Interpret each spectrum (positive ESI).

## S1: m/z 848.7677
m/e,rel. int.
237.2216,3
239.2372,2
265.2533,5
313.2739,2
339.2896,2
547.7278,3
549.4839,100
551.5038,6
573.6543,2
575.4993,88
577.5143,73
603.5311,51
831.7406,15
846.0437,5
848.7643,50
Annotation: [M+NH4]+ of TG 50:2, C53H98O6 (rule-based lipid annotation). Retention 622 s.
Peak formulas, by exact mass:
  265.2533 C18H33O+
  551.5038 C35H67O4+
  831.7406 C53H99O6+
  848.7643 C53H102NO6+ (precursor)

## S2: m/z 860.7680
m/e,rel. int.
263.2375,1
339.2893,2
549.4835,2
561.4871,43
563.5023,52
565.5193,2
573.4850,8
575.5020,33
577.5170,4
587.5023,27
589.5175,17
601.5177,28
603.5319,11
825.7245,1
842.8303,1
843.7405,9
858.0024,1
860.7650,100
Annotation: Lipid: TG 51:3 (C54H98O6, [M+NH4]+). Retention 622 s.
Peak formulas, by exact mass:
  561.4871 C36H65O4+
  563.5023 C36H67O4+
  573.4850 C37H65O4+
  575.5020 C37H67O4+
  577.5170 C37H69O4+
  587.5023 C38H67O4+
  589.5175 C38H69O4+
  601.5177 C39H69O4+
  603.5319 C39H71O4+
  843.7405 C54H99O6+
  860.7650 C54H102NO6+ (precursor)

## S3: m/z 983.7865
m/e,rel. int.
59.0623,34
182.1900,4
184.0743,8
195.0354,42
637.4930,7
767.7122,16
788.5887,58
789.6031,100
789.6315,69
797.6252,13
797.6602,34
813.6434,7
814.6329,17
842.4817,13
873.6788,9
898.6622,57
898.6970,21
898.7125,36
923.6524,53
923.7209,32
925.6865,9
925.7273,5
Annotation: No annotation. Retention 593 s.

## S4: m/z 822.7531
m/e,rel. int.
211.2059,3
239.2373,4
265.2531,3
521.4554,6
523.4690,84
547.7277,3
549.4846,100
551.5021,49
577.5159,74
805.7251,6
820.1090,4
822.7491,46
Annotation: [M+NH4]+ of TG 48:1, C51H96O6 (rule-based lipid annotation). Only the total of carbons and double bonds is known. Retention 621 s.
Peak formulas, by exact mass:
  521.4554 C33H61O4+
  551.5021 C35H67O4+
  805.7251 C51H97O6+
  822.7491 C51H100NO6+ (precursor)

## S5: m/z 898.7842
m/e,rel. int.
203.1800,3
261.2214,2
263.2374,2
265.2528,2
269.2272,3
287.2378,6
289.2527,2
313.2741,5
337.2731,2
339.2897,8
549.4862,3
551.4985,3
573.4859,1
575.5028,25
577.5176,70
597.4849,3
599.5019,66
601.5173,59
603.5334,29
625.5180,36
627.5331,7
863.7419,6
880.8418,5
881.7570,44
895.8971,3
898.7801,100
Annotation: [M+NH4]+ of TG 54:5, C57H100O6 (rule-based lipid annotation). Sum composition; the individual chains are not resolved. Retention 623 s.
Peak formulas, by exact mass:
  203.1800 C15H23+
  269.2272 C20H29+
  287.2378 C20H31O+
  313.2741 C19H37O3+
  339.2897 C21H39O3+
  575.5028 C37H67O4+
  577.5176 C37H69O4+
  597.4849 C39H65O4+
  599.5019 C39H67O4+
  601.5173 C39H69O4+
  603.5334 C39H71O4+
  625.5180 C41H69O4+
  627.5331 C41H71O4+
  881.7570 C57H101O6+
  898.7801 C57H104NO6+ (precursor)

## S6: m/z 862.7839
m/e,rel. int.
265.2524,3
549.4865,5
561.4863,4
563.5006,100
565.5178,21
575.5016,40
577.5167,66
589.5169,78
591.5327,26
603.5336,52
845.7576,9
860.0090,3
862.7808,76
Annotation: [M+NH4]+ of TG 51:2, C54H100O6 (rule-based lipid annotation). Only the total of carbons and double bonds is known. Retention 632 s.
Peak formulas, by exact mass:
  549.4865 C35H65O4+
  563.5006 C36H67O4+
  565.5178 C36H69O4+
  575.5016 C37H67O4+
  577.5167 C37H69O4+
  589.5169 C38H69O4+
  591.5327 C38H71O4+
  603.5336 C39H71O4+
  845.7576 C54H101O6+
  862.7808 C54H104NO6+ (precursor)

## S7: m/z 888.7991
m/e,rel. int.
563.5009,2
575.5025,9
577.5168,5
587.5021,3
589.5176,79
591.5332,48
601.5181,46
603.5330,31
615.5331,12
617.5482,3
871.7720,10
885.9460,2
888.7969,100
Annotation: Level 3: TG 53:3 | C56H102O6 | [M+NH4]+. Only the total of carbons and double bonds is known. Retention 635 s.
Peak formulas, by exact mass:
  575.5025 C37H67O4+
  577.5168 C37H69O4+
  589.5176 C38H69O4+
  591.5332 C38H71O4+
  601.5181 C39H69O4+
  603.5330 C39H71O4+
  615.5331 C40H71O4+
  617.5482 C40H73O4+
  871.7720 C56H103O6+
  888.7969 C56H106NO6+ (precursor)

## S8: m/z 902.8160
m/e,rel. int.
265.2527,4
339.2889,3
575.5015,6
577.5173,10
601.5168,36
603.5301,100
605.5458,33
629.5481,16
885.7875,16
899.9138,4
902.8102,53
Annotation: Lipid: TG 54:3 (C57H104O6, [M+NH4]+). Retention 641 s.
Peak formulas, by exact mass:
  575.5015 C37H67O4+
  577.5173 C37H69O4+
  601.5168 C39H69O4+
  629.5481 C41H73O4+
  885.7875 C57H105O6+
  902.8102 C57H108NO6+ (precursor)

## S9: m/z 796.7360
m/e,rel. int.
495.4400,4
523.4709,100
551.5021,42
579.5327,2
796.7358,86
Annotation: Lipid: TG 46:0 (C49H94O6, [M+NH4]+). Only the total of carbons and double bonds is known. Retention 624 s.
Peak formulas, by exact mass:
  523.4709 C33H63O4+
  551.5021 C35H67O4+
  796.7358 C49H98NO6+ (precursor)

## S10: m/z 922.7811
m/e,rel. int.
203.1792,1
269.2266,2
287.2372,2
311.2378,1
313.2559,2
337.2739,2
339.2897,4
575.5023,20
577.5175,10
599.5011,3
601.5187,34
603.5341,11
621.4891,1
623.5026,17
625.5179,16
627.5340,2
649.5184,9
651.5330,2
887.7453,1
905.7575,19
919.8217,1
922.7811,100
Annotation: Level 3: TG 56:7 | C59H100O6 | [M+NH4]+. Retention 617 s.
Peak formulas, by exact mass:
  269.2266 C20H29+
  287.2372 C20H31O+
  337.2739 C21H37O3+
  339.2897 C21H39O3+
  575.5023 C37H67O4+
  577.5175 C37H69O4+
  599.5011 C39H67O4+
  601.5187 C39H69O4+
  603.5341 C39H71O4+
  623.5026 C41H67O4+
  625.5179 C41H69O4+
  627.5340 C41H71O4+
  649.5184 C43H69O4+
  651.5330 C43H71O4+
  887.7453 C59H99O5+
  905.7575 C59H101O6+
  922.7811 C59H104NO6+ (precursor)

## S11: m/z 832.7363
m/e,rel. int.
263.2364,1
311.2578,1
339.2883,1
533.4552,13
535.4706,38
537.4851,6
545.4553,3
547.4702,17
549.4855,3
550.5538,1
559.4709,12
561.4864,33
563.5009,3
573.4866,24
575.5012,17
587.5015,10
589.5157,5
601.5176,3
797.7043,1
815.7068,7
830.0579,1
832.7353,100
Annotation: Level 3: TG 49:3 | C52H94O6 | [M+NH4]+. Retention 606 s.
Peak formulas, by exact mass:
  533.4552 C34H61O4+
  535.4706 C34H63O4+
  537.4851 C34H65O4+
  545.4553 C35H61O4+
  547.4702 C35H63O4+
  549.4855 C35H65O4+
  559.4709 C36H63O4+
  561.4864 C36H65O4+
  563.5009 C36H67O4+
  573.4866 C37H65O4+
  575.5012 C37H67O4+
  587.5015 C38H67O4+
  601.5176 C39H69O4+
  832.7353 C52H98NO6+ (precursor)

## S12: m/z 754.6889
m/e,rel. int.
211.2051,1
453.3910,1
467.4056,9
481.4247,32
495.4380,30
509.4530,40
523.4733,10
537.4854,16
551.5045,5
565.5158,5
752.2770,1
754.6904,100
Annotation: [M+NH4]+ of TG 43:0, C46H88O6 (rule-based lipid annotation). Retention 596 s.
Peak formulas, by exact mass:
  481.4247 C30H57O4+
  523.4733 C33H63O4+
  537.4854 C34H65O4+
  551.5045 C35H67O4+
  754.6904 C46H92NO6+ (precursor)

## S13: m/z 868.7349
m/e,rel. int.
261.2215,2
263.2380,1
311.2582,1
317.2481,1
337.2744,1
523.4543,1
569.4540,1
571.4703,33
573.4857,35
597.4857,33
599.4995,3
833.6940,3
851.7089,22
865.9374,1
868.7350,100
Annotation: triacylglycerol; TG 52:6; C55H94O6; [M+NH4]+. Sum composition; the individual chains are not resolved. Retention 589 s.
Peak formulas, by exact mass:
  261.2215 C18H29O+
  571.4703 C37H63O4+
  573.4857 C37H65O4+
  597.4857 C39H65O4+
  851.7089 C55H95O6+
  868.7350 C55H98NO6+ (precursor)

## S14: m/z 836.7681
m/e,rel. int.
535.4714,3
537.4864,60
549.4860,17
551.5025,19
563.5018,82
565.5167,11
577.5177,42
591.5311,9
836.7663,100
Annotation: triacylglycerol; TG 49:1; C52H98O6; [M+NH4]+. Retention 632 s.
Peak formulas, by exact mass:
  537.4864 C34H65O4+
  549.4860 C35H65O4+
  551.5025 C35H67O4+
  563.5018 C36H67O4+
  565.5167 C36H69O4+
  577.5177 C37H69O4+
  836.7663 C52H102NO6+ (precursor)

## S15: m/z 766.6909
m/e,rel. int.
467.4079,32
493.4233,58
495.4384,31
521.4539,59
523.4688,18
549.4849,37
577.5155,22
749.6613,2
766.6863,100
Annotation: triacylglycerol; TG 44:1; C47H88O6; [M+NH4]+. Retention 591 s.
Peak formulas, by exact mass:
  467.4079 C29H55O4+
  493.4233 C31H57O4+
  495.4384 C31H59O4+
  521.4539 C33H61O4+
  549.4849 C35H65O4+
  766.6863 C47H92NO6+ (precursor)

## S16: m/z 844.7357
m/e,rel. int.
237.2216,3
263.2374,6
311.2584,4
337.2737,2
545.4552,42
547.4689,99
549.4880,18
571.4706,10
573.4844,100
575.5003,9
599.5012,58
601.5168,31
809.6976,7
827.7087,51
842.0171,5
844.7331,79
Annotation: triacylglycerol; TG 50:4; C53H94O6; [M+NH4]+. Retention 599 s.
Peak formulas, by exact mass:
  263.2374 C18H31O+
  545.4552 C35H61O4+
  549.4880 C35H65O4+
  571.4706 C37H63O4+
  575.5003 C37H67O4+
  599.5012 C39H67O4+
  601.5168 C39H69O4+
  809.6976 C53H93O5+
  827.7087 C53H95O6+
  844.7331 C53H98NO6+ (precursor)

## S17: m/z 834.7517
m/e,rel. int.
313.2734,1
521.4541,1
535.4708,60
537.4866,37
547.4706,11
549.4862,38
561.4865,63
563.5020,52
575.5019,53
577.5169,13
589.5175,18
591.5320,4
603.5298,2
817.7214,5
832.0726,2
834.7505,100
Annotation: Level 3: TG 49:2 | C52H96O6 | [M+NH4]+. Retention 619 s.
Peak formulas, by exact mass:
  535.4708 C34H63O4+
  537.4866 C34H65O4+
  547.4706 C35H63O4+
  549.4862 C35H65O4+
  561.4865 C36H65O4+
  563.5020 C36H67O4+
  575.5019 C37H67O4+
  577.5169 C37H69O4+
  589.5175 C38H69O4+
  591.5320 C38H71O4+
  834.7505 C52H100NO6+ (precursor)

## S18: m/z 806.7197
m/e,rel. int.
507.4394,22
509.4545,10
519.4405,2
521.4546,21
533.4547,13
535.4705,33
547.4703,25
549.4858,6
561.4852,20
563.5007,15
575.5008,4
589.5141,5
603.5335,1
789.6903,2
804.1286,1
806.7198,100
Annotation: [M+NH4]+ of TG 47:2, C50H92O6 (rule-based lipid annotation). Only the total of carbons and double bonds is known. Retention 601 s.
Peak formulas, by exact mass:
  507.4394 C32H59O4+
  509.4545 C32H61O4+
  519.4405 C33H59O4+
  521.4546 C33H61O4+
  533.4547 C34H61O4+
  535.4705 C34H63O4+
  547.4703 C35H63O4+
  549.4858 C35H65O4+
  561.4852 C36H65O4+
  563.5007 C36H67O4+
  575.5008 C37H67O4+
  806.7198 C50H96NO6+ (precursor)

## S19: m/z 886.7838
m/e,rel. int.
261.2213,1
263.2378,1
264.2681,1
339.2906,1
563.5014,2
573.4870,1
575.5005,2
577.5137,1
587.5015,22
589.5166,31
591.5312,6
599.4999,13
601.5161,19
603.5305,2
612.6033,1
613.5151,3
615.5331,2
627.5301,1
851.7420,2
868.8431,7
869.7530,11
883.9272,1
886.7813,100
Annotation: Ion formula C56H104NO6+; adduct and structure open. Likely class: Glycerolipids. Retention 625 s.
Peak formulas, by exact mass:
  563.5014 C36H67O4+
  575.5005 C37H67O4+
  587.5015 C38H67O4+
  589.5166 C38H69O4+
  601.5161 C39H69O4+
  615.5331 C40H71O4+
  886.7813 C56H104NO6+ (precursor)

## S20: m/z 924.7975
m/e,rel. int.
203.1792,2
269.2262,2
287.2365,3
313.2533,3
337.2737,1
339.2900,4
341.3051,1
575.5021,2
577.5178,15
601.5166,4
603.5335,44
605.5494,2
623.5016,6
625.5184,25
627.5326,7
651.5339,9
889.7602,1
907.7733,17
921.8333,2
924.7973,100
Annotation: [M+NH4]+ of TG 56:6, C59H102O6 (rule-based lipid annotation). Retention 628 s.
Peak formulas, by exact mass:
  203.1792 C15H23+
  269.2262 C20H29+
  287.2365 C20H31O+
  313.2533 C22H33O+
  339.2900 C21H39O3+
  577.5178 C37H69O4+
  601.5166 C39H69O4+
  603.5335 C39H71O4+
  605.5494 C39H73O4+
  623.5016 C41H67O4+
  625.5184 C41H69O4+
  627.5326 C41H71O4+
  651.5339 C43H71O4+
  907.7733 C59H103O6+
  924.7973 C59H106NO6+ (precursor)

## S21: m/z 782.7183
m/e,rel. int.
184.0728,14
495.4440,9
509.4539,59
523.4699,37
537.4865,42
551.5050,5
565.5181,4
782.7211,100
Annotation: Level 3: TG 45:0 | C48H92O6 | [M+NH4]+. Retention 613 s.
Peak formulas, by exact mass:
  495.4440 C31H59O4+
  509.4539 C32H61O4+
  523.4699 C33H63O4+
  537.4865 C34H65O4+
  551.5050 C35H67O4+
  565.5181 C36H69O4+
  782.7211 C48H96NO6+ (precursor)

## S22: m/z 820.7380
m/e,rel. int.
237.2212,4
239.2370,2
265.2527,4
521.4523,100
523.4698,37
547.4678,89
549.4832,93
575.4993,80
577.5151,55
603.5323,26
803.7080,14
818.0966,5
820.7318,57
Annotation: Lipid: TG 48:2 (C51H94O6, [M+NH4]+). Retention 609 s.
Peak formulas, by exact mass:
  523.4698 C33H63O4+
  603.5323 C39H71O4+
  803.7080 C51H95O6+
  820.7318 C51H98NO6+ (precursor)

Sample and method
Species: Homo sapiens
Treatment: aromatase inhibitor therapy
Time: 3 months
Method: positive mode
Clinical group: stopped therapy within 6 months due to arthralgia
Material: serum
Dataset: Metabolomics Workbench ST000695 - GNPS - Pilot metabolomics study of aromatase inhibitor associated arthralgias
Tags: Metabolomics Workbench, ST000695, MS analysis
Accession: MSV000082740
